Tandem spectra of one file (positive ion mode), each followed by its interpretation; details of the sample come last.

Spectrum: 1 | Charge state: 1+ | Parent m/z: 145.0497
61.0293 Th / 12 <C2H5O2+ (loss of C4H4O2)>
69.0343 Th / 46 <C4H5O+ (loss of C2H4O3)>
71.0499 Th / 13 <C4H7O+ (loss of C2H2O3)>
72.0452 Th / 18
80.0502 Th / 12
81.0342 Th / 44 <C5H5O+ (loss of CH2O2 + H2O)>
82.0658 Th / 18
83.0498 Th / 24 <C5H7O+ (loss of CH2O3)>
85.0291 Th / 100 <C4H5O2+ (loss of C2H4O2)>
97.0291 Th / 35 <C5H5O2+ (loss of CH4O2)>
99.0447 Th / 28 <C5H7O2+ (loss of CH2O2)>
100.0763 Th / 22
110.0606 Th / 23
111.0444 Th / 23
127.0395 Th / 16 <C6H7O3+ (loss of H2O)>
128.0710 Th / 38
129.0549 Th / 14
145.0502 Th / 18 <C6H9O4+ precursor>
//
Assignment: The ion is C6H9O4+. Confidence 0.99. tR 5.9 min.

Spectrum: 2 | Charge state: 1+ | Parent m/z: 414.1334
58.9958 Th / 5 <C2H3S+>
76.0223 Th / 76 <C2H6NS+>
84.0451 Th / 10 <C4H6NO+>
107.0497 Th / 100 <C7H7O+>
108.0530 Th / 7
116.0170 Th / 14 <C4H6NOS+>
130.0503 Th / 10 <C5H8NO3+>
142.0324 Th / 6 <C6H8NOS+>
144.0117 Th / 12 <C5H6NO2S+>
162.0223 Th / 42 <C5H8NO3S+>
179.0489 Th / 88 <C5H11N2O3S+>
182.0640 Th / 6 <C9H12NOS+>
233.0594 Th / 15
285.0909 Th / 21 <C12H17N2O4S+ (loss of C5H7NO3)>
308.0918 Th / 33 <C10H18N3O6S+ (loss of C7H6O)>
309.0947 Th / 4
339.1026 Th / 4 <C15H19N2O5S+ (loss of C2H5NO2)>
414.1338 Th / 23 <C17H24N3O7S+ precursor>
//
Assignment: C17H23N3O7S, seen as [M+H]+. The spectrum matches S-(4-Hydroxybenzyl)glutathione, NC(CCC(=O)NC(CSCc1ccc(O)cc1)C(=O)NCC(=O)O)C(=O)O (MSI level 2). Could also be C=CC=CC=CC(=O)NC(CCC(=O)NC(CS)C(=O)NCC(=O)O)C(=O)O. tR 5.9 min.

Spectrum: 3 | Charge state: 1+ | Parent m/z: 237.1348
60.0565 Th / 3
86.0972 Th / 2
107.0498 Th / 5 <C7H7O+ (loss of C4H10N4O)>
112.0399 Th / 12 <C5H6NO2+ (loss of C6H11N3)>
140.0345 Th / 30 <C4H4N4O2+•>
141.0379 Th / 3
149.0713 Th / 5 <C8H9N2O+ (loss of C3H8N2O)>
150.0553 Th / 42 <C8H8NO2+ (loss of C3H9N3)>
151.0590 Th / 4
177.1027 Th / 100 <C10H13N2O+ (loss of CH4N2O)>
178.0867 Th / 73 <C10H12NO2+ (loss of CH5N3)>
178.1055 Th / 13
179.0898 Th / 10
202.0980 Th / 31 <C11H12N3O+ (loss of H2O + NH3)>
203.1011 Th / 5
220.1087 Th / 19 <C11H14N3O2+ (loss of NH3)>
221.1122 Th / 3
237.1350 Th / 86 <C11H17N4O2+ precursor>
//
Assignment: The ion is C11H17N4O2+. Confidence 0.98. tR 5.9 min.

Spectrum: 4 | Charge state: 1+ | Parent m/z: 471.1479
145.0260 Th / 2 <C7H6NaO2+>
185.0429 Th / 3 <C6H10NaO5+>
308.0876 Th / 1
309.0949 Th / 31 <C13H18NaO7+ (loss of C6H10O5)>
310.0984 Th / 5
471.1481 Th / 100 <C19H28NaO12+ precursor>
//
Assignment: Ion C19H28NaO12+, likely [M+Na]+ of C19H28O12; structure open. Confidence 1.00. tR 5.9 min.

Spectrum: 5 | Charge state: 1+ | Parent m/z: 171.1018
67.0551 Th / 55 <C5H7+ (loss of C4H8O3)>
72.0452 Th / 29
73.0292 Th / 10 <C3H5O2+ (loss of C6H10O)>
79.0550 Th / 32 <C6H7+ (loss of C3H8O3)>
81.0706 Th / 42 <C6H9+ (loss of C3H6O3)>
83.0499 Th / 9 <C5H7O+ (loss of C4H8O2)>
89.0716 Th / 32
107.0861 Th / 100 <C8H11+ (loss of CH2O2 + H2O)>
108.0894 Th / 12
109.1017 Th / 25 <C8H13+ (loss of CH2O3)>
111.0446 Th / 47 <C6H7O2+ (loss of C3H8O)>
125.0966 Th / 22 <C8H13O+ (loss of CH2O2)>
126.0553 Th / 12
126.0918 Th / 38
135.0807 Th / 14 <C9H11O+ (loss of 2 H2O)>
153.0914 Th / 86 <C9H13O2+ (loss of H2O)>
154.0961 Th / 11
171.1020 Th / 69 <C9H15O3+ precursor>
//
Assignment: Ion C9H15O3+, likely [M+H]+ of C9H14O3; structure open. Confidence 0.96. tR 5.9 min.

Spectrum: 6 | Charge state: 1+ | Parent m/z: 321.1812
70.0659 Th / 79 <C4H8N+>
71.0693 Th / 2
72.0815 Th / 27 <C4H10N+>
107.0497 Th / 100 <C7H7O+>
108.0530 Th / 8
116.0711 Th / 32 <C5H10NO2+>
120.0812 Th / 26 <C8H10N+>
137.0600 Th / 3
215.1394 Th / 83 <C10H19N2O3+ (loss of C7H6O)>
216.1431 Th / 11
219.1500 Th / 7 <C13H19N2O+ (loss of C4H6O3)>
223.1082 Th / 5 <C11H15N2O3+ (loss of C6H10O)>
247.1443 Th / 7 <C14H19N2O2+ (loss of C3H6O2)>
303.1338 Th / 3
304.1750 Th / 3
321.1809 Th / 47 <C17H25N2O4+ precursor>
//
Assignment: The ion is C17H25N2O4+. Class: Carboxylic acids and derivatives. Confidence 0.97. tR 5.9 min.

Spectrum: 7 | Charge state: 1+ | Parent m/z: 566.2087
69.0343 Th / 9 <C4H5O+>
70.0658 Th / 5
81.0342 Th / 6 <C5H5O+>
85.0292 Th / 24 <C4H5O2+>
91.0549 Th / 33 <C7H7+>
97.0289 Th / 14 <C5H5O2+>
101.0239 Th / 5 <C4H5O3+>
107.0497 Th / 100 <C7H7O+>
108.0529 Th / 10
109.0288 Th / 11 <C6H5O2+>
127.0397 Th / 21 <C6H7O3+>
137.0599 Th / 9 <C8H9O2+>
145.0501 Th / 9 <C6H9O4+>
161.0592 Th / 17
179.0706 Th / 18 <C10H11O3+>
207.0651 Th / 10 <C11H11O4+>
225.0752 Th / 6
495.1476 Th / 13
//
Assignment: Ion C23H36NO15+, likely [M+NH4]+ of C23H32O15; structure open. Confidence 0.97. tR 6.0 min.

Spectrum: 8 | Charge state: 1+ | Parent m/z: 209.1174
71.0499 Th / 96 <C4H7O+ (loss of C8H10O2)>
93.0706 Th / 37 <C7H9+ (loss of C5H8O3)>
95.0498 Th / 38 <C6H7O+ (loss of C6H10O2)>
96.0450 Th / 29
109.0653 Th / 100 <C7H9O+ (loss of C5H8O2)>
113.0602 Th / 37 <C6H9O2+ (loss of C6H8O)>
121.0652 Th / 37 <C8H9O+ (loss of C4H8O2)>
136.0759 Th / 33
149.0603 Th / 31 <C9H9O2+ (loss of C3H8O)>
149.0965 Th / 44 <C10H13O+ (loss of C2H4O2)>
163.1118 Th / 40 <C11H15O+ (loss of CH2O2)>
164.0704 Th / 41
177.0549 Th / 36
179.1547 Th / 54
191.1064 Th / 45
192.0658 Th / 62
192.1009 Th / 31
209.1187 Th / 59 <C12H17O3+ precursor>
//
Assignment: The ion is C12H17O3+. Confidence 1.00. tR 6.0 min.

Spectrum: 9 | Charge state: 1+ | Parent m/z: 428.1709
69.0344 Th / 3
69.0707 Th / 2
85.0291 Th / 13 <C4H5O2+>
97.0287 Th / 3
107.0497 Th / 100 <C7H7O+>
108.0530 Th / 9
127.0392 Th / 4
130.0654 Th / 4
145.0499 Th / 6 <C6H9O4+>
154.0657 Th / 2
158.0603 Th / 10 <C10H8NO+>
159.0682 Th / 53 <C10H9NO+•>
160.0728 Th / 6
163.0606 Th / 4
266.1182 Th / 22 <C17H16NO2+ (loss of C6H10O5)>
267.1208 Th / 6
322.1275 Th / 3
428.1714 Th / 84 <C23H26NO7+ precursor>
//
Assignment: Ion C23H26NO7+, likely [M+H]+ of C23H25NO7; structure open. Confidence 0.75. tR 6.0 min.

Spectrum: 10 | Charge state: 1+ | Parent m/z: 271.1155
73.0292 Th / 39 <C3H5O2+ (loss of C8H15NaO4)>
81.0342 Th / 7 <C5H5O+ (loss of C6H15NaO5)>
81.0706 Th / 11 <C6H9+ (loss of C5H11NaO6)>
85.0291 Th / 11 <C4H5O2+ (loss of C7H15NaO4)>
91.0548 Th / 16 <C7H7+ (loss of C4H13NaO6)>
105.0705 Th / 7 <C8H9+ (loss of C3H11NaO6)>
107.0497 Th / 25 <C7H7O+ (loss of C4H13NaO5)>
111.0446 Th / 9 <C6H7O2+ (loss of C5H13NaO4)>
125.0601 Th / 47 <C7H9O2+ (loss of C4H11NaO4)>
127.0395 Th / 9 <C6H7O3+ (loss of C5H13NaO3)>
147.0653 Th / 7 <C6H11O4+ (loss of C5H9NaO2)>
151.0394 Th / 100 <C8H7O3+ (loss of C3H13NaO3)>
151.0749 Th / 8
152.0428 Th / 9
166.0725 Th / 10
179.0706 Th / 24 <C10H11O3+ (loss of CH9NaO3)>
197.0811 Th / 21 <C10H13O4+ (loss of CH7NaO2)>
235.1327 Th / 8
//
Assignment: The ion is C11H20NaO6+. This ion alone may not settle the call. Confidence 0.95. tR 6.0 min.

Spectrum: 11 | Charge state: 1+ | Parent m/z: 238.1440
86.0971 Th / 52 <C5H12N+ (loss of C8H8O3)>
87.1004 Th / 4
89.0604 Th / 6
107.0497 Th / 100 <C7H7O+ (loss of C6H13NO2)>
108.0529 Th / 9
132.1023 Th / 49 <C6H14NO2+ (loss of C7H6O)>
133.0865 Th / 3
133.1058 Th / 4
238.1401 Th / 3
//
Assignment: Ion C13H20NO3+, likely [M+H]+ of C13H19NO3; structure open. Confidence 0.99. tR 6.0 min.

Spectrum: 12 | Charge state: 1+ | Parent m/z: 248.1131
69.0344 Th / 3
69.0707 Th / 9 <C5H9+ (loss of C5H9NO6)>
71.0135 Th / 10 <C3H3O2+ (loss of C7H15NO4)>
85.0291 Th / 3
86.0971 Th / 100 <C5H12N+ (loss of C5H6O6)>
87.1004 Th / 8
88.0400 Th / 5 <C3H6NO2+ (loss of C7H12O4)>
89.0240 Th / 13 <C3H5O3+ (loss of C7H13NO3)>
97.0291 Th / 3
116.0346 Th / 3 <C4H6NO3+ (loss of C6H12O3)>
132.1023 Th / 10 <C6H14NO2+ (loss of C4H4O4)>
134.0451 Th / 7 <C4H8NO4+ (loss of C6H10O2)>
156.1023 Th / 15
201.0789 Th / 4
202.1078 Th / 65 <C9H16NO4+ (loss of CH2O2)>
203.1111 Th / 10
230.0813 Th / 4
248.1138 Th / 2 <C10H18NO6+ precursor>
//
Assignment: Level 3: related to the [M+H]+ ion of 2-(3-carboxypropanoylamino)-3-methylpentanoic acid, CCC(C)C(NC(=O)CCC(=O)O)C(=O)O, with +O (+15.9949 Da). That gives C10H17NO6 ([M+H]+). Treat the relationship as a lead only. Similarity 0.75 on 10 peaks. tR 6.0 min.

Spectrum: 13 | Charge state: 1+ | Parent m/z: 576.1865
76.0223 Th / 24 <C2H6NS+>
84.0451 Th / 19 <C4H6NO+>
97.0290 Th / 38 <C5H5O2+>
107.0497 Th / 100 <C7H7O+>
130.0502 Th / 31 <C5H8NO3+>
142.0326 Th / 24 <C6H8NOS+>
162.0223 Th / 23 <C5H8NO3S+>
179.0488 Th / 36 <C5H11N2O3S+>
208.0609 Th / 56 <C10H10NO4+>
238.0714 Th / 38 <C11H12NO5+>
245.0595 Th / 16
256.0819 Th / 18 <C11H14NO6+>
274.0926 Th / 65 <C11H16NO7+>
285.0910 Th / 19 <C12H17N2O4S+>
492.1445 Th / 31 <C22H26N3O8S+ (loss of CH8O4)>
540.1653 Th / 17 <C23H30N3O10S+ (loss of 2 H2O)>
558.1771 Th / 22 <C23H32N3O11S+ (loss of H2O)>
576.1863 Th / 33 <C23H34N3O12S+ precursor>
//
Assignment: Ion C23H34N3O12S+, likely [M+H]+ of C23H33N3O12S; structure open. Confidence 0.98. tR 6.0 min.

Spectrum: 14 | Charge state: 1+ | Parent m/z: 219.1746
81.0706 Th / 12 <C6H9+ (loss of C9H14O)>
95.0863 Th / 12 <C7H11+ (loss of C8H12O)>
105.0706 Th / 12 <C8H9+ (loss of C7H14O)>
107.0497 Th / 13 <C7H7O+ (loss of C8H16)>
117.0702 Th / 17 <C9H9+ (loss of C6H14O)>
119.0858 Th / 13 <C9H11+ (loss of C6H12O)>
131.0859 Th / 13 <C10H11+ (loss of C5H12O)>
145.1015 Th / 14 <C11H13+ (loss of C4H10O)>
146.0603 Th / 15
159.1171 Th / 21 <C12H15+ (loss of C3H8O)>
174.0915 Th / 18
192.0656 Th / 12
192.1029 Th / 11
201.1641 Th / 24 <C15H21+ (loss of H2O)>
202.0851 Th / 22
203.1434 Th / 15 <C14H19O+ (loss of CH4)>
205.1591 Th / 13 <C14H21O+ (loss of CH2)>
219.1746 Th / 100 <C15H23O+ precursor>
//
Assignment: The ion is C15H23O+. Confidence 1.00. tR 6.0 min.
Possible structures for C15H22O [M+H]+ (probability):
  Buddledin C, C=C1CCC=C(C)C(=O)CC2C1CC2(C)C (14%)
  something else (86%)

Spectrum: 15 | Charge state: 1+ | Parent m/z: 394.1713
85.0292 Th / 4
91.0549 Th / 100 <C7H7+>
92.0582 Th / 8
93.0706 Th / 3
95.0497 Th / 5 <C6H7O+>
107.0498 Th / 3
109.0655 Th / 4 <C7H9O+>
137.0601 Th / 29 <C8H9O2+>
151.0757 Th / 85 <C9H11O2+>
152.0793 Th / 9
159.0114 Th / 4
165.0550 Th / 19 <C9H9O3+>
177.0222 Th / 4
179.0707 Th / 28 <C10H11O3+>
180.0737 Th / 4
197.0813 Th / 16 <C10H13O4+ (loss of C6H15NO6)>
265.0860 Th / 11
377.1363 Th / 4
//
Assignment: Ion C16H28NO10+, likely [M+NH4]+ of C16H24O10; structure open. Confidence 0.93. tR 6.0 min.

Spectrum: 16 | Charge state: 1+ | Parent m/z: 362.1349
83.0611 Th / 4
91.0548 Th / 6 <C7H7+>
93.0454 Th / 3
95.0610 Th / 5 <C5H7N2+>
110.0717 Th / 100 <C5H8N3+>
111.0751 Th / 6
117.0703 Th / 6 <C9H9+>
137.0601 Th / 2
145.0651 Th / 5 <C10H9O+>
156.0770 Th / 61 <C6H10N3O2+>
157.0810 Th / 4
161.0599 Th / 4 <C10H9O2+>
298.1194 Th / 3
316.1298 Th / 8 <C16H18N3O4+ (loss of CH2O2)>
317.1337 Th / 2
344.1248 Th / 8 <C17H18N3O5+ (loss of H2O)>
362.1352 Th / 46 <C17H20N3O6+ precursor>
//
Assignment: Ion C17H20N3O6+, likely [M+H]+ of C17H19N3O6; structure open. Confidence 1.00. tR 6.0 min.
Possible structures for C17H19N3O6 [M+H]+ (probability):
  O=C(CC(O)(Cc1ccccc1)C(=O)O)NC(Cc1cnc[nH]1)C(=O)O (in silico) (15%)
  something else (85%)

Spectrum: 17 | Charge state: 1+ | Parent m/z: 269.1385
76.0222 Th / 3
79.0550 Th / 10 <C6H7+ (loss of C8H14O5)>
81.0342 Th / 2
81.0706 Th / 3
85.0292 Th / 4
95.0500 Th / 2
105.0704 Th / 4
107.0496 Th / 100 <C7H7O+ (loss of C7H14O4)>
109.0653 Th / 8 <C7H9O+ (loss of C7H12O4)>
122.0275 Th / 22
123.0812 Th / 2
126.0556 Th / 3
131.0495 Th / 3
149.0601 Th / 23 <C9H9O2+ (loss of C5H12O3)>
157.0110 Th / 6
233.1166 Th / 3
251.1276 Th / 5
269.1354 Th / 12
//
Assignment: Ion formula probably C14H21O5+. Confidence 0.89. tR 6.0 min.

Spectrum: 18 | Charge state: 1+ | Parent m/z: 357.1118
76.0223 Th / 6 <C2H6NS+>
84.0451 Th / 23 <C4H6NO+>
105.0011 Th / 5 <C3H5O2S+>
107.0497 Th / 100 <C7H7O+>
108.0530 Th / 7
122.0275 Th / 50 <C3H8NO2S+>
130.0503 Th / 18 <C5H8NO3+>
142.0325 Th / 5 <C6H8NOS+>
188.0380 Th / 7 <C7H10NO3S+ (loss of C8H11NO3)>
228.0692 Th / 9 <C10H14NO3S+ (loss of C5H7NO3)>
234.0433 Th / 7 <C8H12NO5S+ (loss of C7H9NO)>
251.0701 Th / 52 <C8H15N2O5S+ (loss of C7H6O)>
252.0731 Th / 5
317.1212 Th / 2
357.1120 Th / 20 <C15H21N2O6S+ precursor>
//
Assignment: Ion C15H21N2O6S+, likely [M+H]+ of C15H20N2O6S; structure open. Class: Carboxylic acids and derivatives. Confidence 0.93. tR 6.0 min.

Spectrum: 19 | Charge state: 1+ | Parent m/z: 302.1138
84.0451 Th / 27 <C4H6NO+>
85.0291 Th / 18 <C4H5O2+>
108.0450 Th / 15 <C6H6NO+ (loss of C9H10N2O3)>
112.0398 Th / 19 <C5H6NO2+ (loss of C10H10N2O2)>
125.0714 Th / 19 <C6H9N2O+ (loss of C9H7NO3)>
130.0654 Th / 17 <C9H8N+ (loss of C6H8N2O4)>
146.0603 Th / 23 <C9H8NO+ (loss of C6H8N2O3)>
157.0612 Th / 27 <C6H9N2O3+ (loss of C9H7NO)>
158.0605 Th / 21 <C10H8NO+ (loss of C5H8N2O3)>
160.0760 Th / 19 <C10H10NO+ (loss of C5H6N2O3)>
169.0616 Th / 16 <C7H9N2O3+ (loss of C8H7NO)>
185.0713 Th / 25 <C11H9N2O+ (loss of C4H7NO3)>
211.0870 Th / 15 <C13H11N2O+ (loss of C2H5NO3)>
231.0768 Th / 25 <C12H11N2O3+ (loss of C3H5NO)>
239.0819 Th / 25 <C14H11N2O2+ (loss of CH5NO2)>
257.0918 Th / 15
285.0875 Th / 42 <C15H13N2O4+ (loss of NH3)>
302.1142 Th / 100 <C15H16N3O4+ precursor>
//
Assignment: The ion is C15H16N3O4+. Confidence 0.99. tR 6.0 min.

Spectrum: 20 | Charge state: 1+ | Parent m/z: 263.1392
85.0292 Th / 11 <C4H5O2+ (loss of C10H14N2O)>
101.0239 Th / 15 <C4H5O3+ (loss of C10H14N2)>
107.0497 Th / 60 <C7H7O+ (loss of C7H12N2O2)>
108.0529 Th / 5
112.0761 Th / 10 <C6H10NO+ (loss of C8H9NO2)>
114.0555 Th / 5 <C5H8NO2+ (loss of C9H11NO)>
118.0655 Th / 8 <C8H8N+ (loss of C6H11NO3)>
121.0652 Th / 7 <C8H9O+ (loss of C6H10N2O2)>
132.0661 Th / 11 <C5H10NO3+ (loss of C9H9N)>
132.0812 Th / 29 <C9H10N+ (loss of C5H9NO3)>
140.1073 Th / 100 <C8H14NO+ (loss of C6H5NO2)>
141.1107 Th / 9
144.0813 Th / 5 <C10H10N+ (loss of C4H9NO3)>
146.0604 Th / 25 <C9H8NO+ (loss of C5H11NO2)>
157.1339 Th / 42
188.0710 Th / 36 <C11H10NO2+ (loss of C3H9NO)>
189.0740 Th / 6
263.1395 Th / 26 <C14H19N2O3+ precursor>
//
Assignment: The ion is C14H19N2O3+. Confidence 1.00. tR 6.1 min.

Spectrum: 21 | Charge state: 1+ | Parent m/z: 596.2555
57.0342 Th / 4
69.0342 Th / 8 <C4H5O+>
85.0291 Th / 18 <C4H5O2+>
97.0289 Th / 9 <C5H5O2+>
103.0550 Th / 12 <C8H7+>
109.0289 Th / 9 <C6H5O2+>
127.0391 Th / 13 <C6H7O3+>
131.0495 Th / 100 <C9H7O+>
132.0526 Th / 11
137.0600 Th / 13 <C8H9O2+>
148.0519 Th / 46 <C9H8O2+•>
161.0596 Th / 14 <C10H9O2+>
163.0755 Th / 82 <C10H11O2+>
164.0788 Th / 8
237.1127 Th / 65 <C13H17O4+>
238.1162 Th / 11
399.1666 Th / 30 <C19H27O9+ (loss of C6H15NO6)>
400.1682 Th / 7
//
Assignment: Ion C25H42NO15+, likely [M+NH4]+ of C25H38O15; structure open. Confidence 0.97. tR 6.1 min.

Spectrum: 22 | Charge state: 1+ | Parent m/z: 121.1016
53.0395 Th / 6 <C4H5+ (loss of C5H8)>
65.0394 Th / 4 <C5H5+ (loss of C4H8)>
67.0550 Th / 12 <C5H7+ (loss of C4H6)>
76.0223 Th / 5
79.0549 Th / 48 <C6H7+ (loss of C3H6)>
80.0584 Th / 5
91.0549 Th / 32 <C7H7+ (loss of C2H6)>
93.0454 Th / 7
93.0705 Th / 100 <C7H9+ (loss of C2H4)>
94.0420 Th / 7
94.0657 Th / 17
94.0738 Th / 14
95.0498 Th / 10
103.0548 Th / 20
105.0705 Th / 31 <C8H9+ (loss of CH4)>
106.0731 Th / 4
119.0860 Th / 5
121.1016 Th / 85 <C9H13+ precursor>
//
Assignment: The ion is C9H13+. Possibly formed in the source. Confidence 0.96. tR 6.1 min.

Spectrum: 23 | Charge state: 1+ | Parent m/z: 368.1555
69.0343 Th / 29 <C4H5O+>
73.0291 Th / 10 <C3H5O2+>
81.0342 Th / 27 <C5H5O+>
85.0291 Th / 100 <C4H5O2+>
87.0084 Th / 33 <C3H3O3+>
97.0291 Th / 54 <C5H5O2+>
99.0447 Th / 20 <C5H7O2+>
105.0188 Th / 89 <C3H5O4+>
109.0290 Th / 39 <C6H5O2+>
127.0394 Th / 96 <C6H7O3+>
128.0426 Th / 7
129.0184 Th / 7 <C5H5O4+>
145.0499 Th / 42 <C6H9O4+>
159.0291 Th / 26 <C6H7O5+>
231.0506 Th / 35
249.0612 Th / 20 <C9H13O8+ (loss of C5H13NO2)>
282.1543 Th / 12
315.1077 Th / 13
//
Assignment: Ion C14H26NO10+, likely [M+NH4]+ of C14H22O10; structure open. Confidence 0.97. tR 6.1 min.

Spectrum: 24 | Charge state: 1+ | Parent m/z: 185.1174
69.0706 Th / 19 <C5H9+ (loss of C5H8O3)>
71.0499 Th / 19 <C4H7O+ (loss of C6H10O2)>
79.0549 Th / 15 <C6H7+ (loss of C4H10O3)>
87.0447 Th / 42 <C4H7O2+ (loss of C6H10O)>
93.0705 Th / 23 <C7H9+ (loss of C3H8O3)>
97.0654 Th / 42 <C6H9O+ (loss of C4H8O2)>
107.0861 Th / 36 <C8H11+ (loss of C2H6O3)>
113.0602 Th / 100 <C6H9O2+ (loss of C4H8O)>
115.0395 Th / 11 <C5H7O3+ (loss of C5H10)>
121.1016 Th / 40
125.0601 Th / 21 <C7H9O2+ (loss of C3H8O)>
125.0965 Th / 78 <C8H13O+ (loss of C2H4O2)>
126.0999 Th / 14
131.0860 Th / 13
139.1120 Th / 53 <C9H15O+ (loss of CH2O2)>
149.0965 Th / 20 <C10H13O+ (loss of 2 H2O)>
167.1069 Th / 41 <C10H15O2+ (loss of H2O)>
185.1176 Th / 33 <C10H17O3+ precursor>
//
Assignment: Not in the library, but it fragments like 6-[(2Z)-pent-2-en-1-yl]oxan-2-one (CCC=CCC1CCCC(=O)O1) offset by +15.9949 = +O. Ion C10H17O3+, neutral C10H16O3. The scaffold is a hypothesis. tR 6.1 min.

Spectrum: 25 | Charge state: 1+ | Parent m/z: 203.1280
69.0707 Th / 24 <C5H9+ (loss of C5H10O4)>
71.0500 Th / 28 <C4H7O+ (loss of C6H12O3)>
84.0450 Th / 49
85.0291 Th / 72 <C4H5O2+ (loss of C6H14O2)>
87.0446 Th / 29 <C4H7O2+ (loss of C6H12O2)>
93.0706 Th / 30 <C7H9+ (loss of C3H10O4)>
97.0653 Th / 27 <C6H9O+ (loss of C4H10O3)>
107.0860 Th / 65 <C8H11+ (loss of C2H8O4)>
111.0442 Th / 29 <C6H7O2+ (loss of C4H12O2)>
113.0602 Th / 100 <C6H9O2+ (loss of C4H10O2)>
121.1017 Th / 64 <C9H13+ (loss of CH6O4)>
125.0599 Th / 37 <C7H9O2+ (loss of C3H10O2)>
125.0966 Th / 67 <C8H13O+ (loss of C2H6O3)>
126.0553 Th / 21
139.1120 Th / 55 <C9H15O+ (loss of CH2O2 + H2O)>
149.0960 Th / 36 <C10H13O+ (loss of 3 H2O)>
167.1070 Th / 65 <C10H15O2+ (loss of 2 H2O)>
185.1181 Th / 43 <C10H17O3+ (loss of H2O)>
//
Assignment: The ion is C10H19O4+. Confidence 1.00. tR 6.1 min.

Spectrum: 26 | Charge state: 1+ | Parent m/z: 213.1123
67.0186 Th / 6 <C4H3O+ (loss of C7H14O3)>
69.0342 Th / 15 <C4H5O+ (loss of C7H12O3)>
81.0706 Th / 4 <C6H9+ (loss of C5H8O4)>
85.0291 Th / 4 <C4H5O2+ (loss of C7H12O2)>
95.0498 Th / 13 <C6H7O+ (loss of C5H10O3)>
109.0653 Th / 27 <C7H9O+ (loss of C4H8O3)>
123.0810 Th / 6 <C8H11O+ (loss of C3H6O3)>
125.0601 Th / 72 <C7H9O2+ (loss of C4H8O2)>
126.0635 Th / 7
151.0757 Th / 52 <C9H11O2+ (loss of C2H6O2)>
152.0793 Th / 6
169.0863 Th / 36 <C9H13O3+ (loss of C2H4O)>
170.0899 Th / 4
178.0499 Th / 6
185.0713 Th / 4
195.1001 Th / 4
196.0969 Th / 5
213.1122 Th / 100 <C11H17O4+ precursor>
//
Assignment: Ion C11H17O4+, likely [M+H]+ of C11H16O4; structure open. Confidence 0.96. tR 6.1 min.

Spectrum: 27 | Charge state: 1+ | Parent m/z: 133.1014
55.0551 Th / 3
69.0707 Th / 7 <C5H9+ (loss of C5H4)>
70.0658 Th / 3
74.0245 Th / 3
79.0550 Th / 6 <C6H7+ (loss of C4H6)>
87.1005 Th / 2
88.0763 Th / 4
91.0549 Th / 26 <C7H7+ (loss of C3H6)>
92.0582 Th / 3
93.0705 Th / 4 <C7H9+ (loss of C3H4)>
105.0704 Th / 100 <C8H9+ (loss of C2H4)>
106.0658 Th / 4
106.0738 Th / 17
116.0706 Th / 3
117.0705 Th / 4 <C9H9+ (loss of CH4)>
118.0785 Th / 7
131.0860 Th / 9
133.1015 Th / 96 <C10H13+ precursor>
//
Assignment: The ion is C10H13+. Confidence 1.00. tR 6.1 min.

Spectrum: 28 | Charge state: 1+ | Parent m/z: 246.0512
56.0503 Th / 26
57.0708 Th / 42
69.0342 Th / 38
74.0609 Th / 32
81.0342 Th / 67 <C5H5O+ (loss of C6H3N3O3)>
85.0291 Th / 90
85.0655 Th / 54
97.0290 Th / 47 <C5H5O2+ (loss of C6H3N3O2)>
102.0555 Th / 99
107.0497 Th / 27
109.0289 Th / 72 <C6H5O2+ (loss of C5H3N3O2)>
127.0394 Th / 100
144.0811 Th / 69
172.0508 Th / 29 <C9H6N3O+ (loss of C2H2O3)>
201.1024 Th / 24
218.0566 Th / 47 <C10H8N3O3+ (loss of CO)>
229.0966 Th / 58
246.0519 Th / 56 <C11H8N3O4+ precursor>
//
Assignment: Formula only (level 4): C11H7N3O4, [M+H]+. tR 6.1 min.

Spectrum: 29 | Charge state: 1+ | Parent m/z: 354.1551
59.0501 Th / 8 <C3H7O+>
70.0659 Th / 38 <C4H8N+>
85.0291 Th / 6 <C4H5O2+>
87.0446 Th / 8 <C4H7O2+>
97.0291 Th / 7 <C5H5O2+>
97.0893 Th / 9
103.0760 Th / 14 <C5H11O2+>
105.0550 Th / 5 <C4H9O3+>
107.0497 Th / 33 <C7H7O+>
112.0762 Th / 5 <C6H10NO+>
127.0393 Th / 11 <C6H7O3+>
137.0599 Th / 5 <C8H9O2+>
196.0974 Th / 7 <C10H14NO3+ (loss of C7H10O4)>
231.0409 Th / 12
249.0511 Th / 6
336.1433 Th / 8
337.1427 Th / 6
354.1551 Th / 100 <C17H24NO7+ precursor>
//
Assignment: Ion formula probably C17H24NO7+. Confidence 0.61. tR 6.1 min.

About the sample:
Organism: Cyrtopodium glutiniferum
Instrument: Q Exactive Plus
Study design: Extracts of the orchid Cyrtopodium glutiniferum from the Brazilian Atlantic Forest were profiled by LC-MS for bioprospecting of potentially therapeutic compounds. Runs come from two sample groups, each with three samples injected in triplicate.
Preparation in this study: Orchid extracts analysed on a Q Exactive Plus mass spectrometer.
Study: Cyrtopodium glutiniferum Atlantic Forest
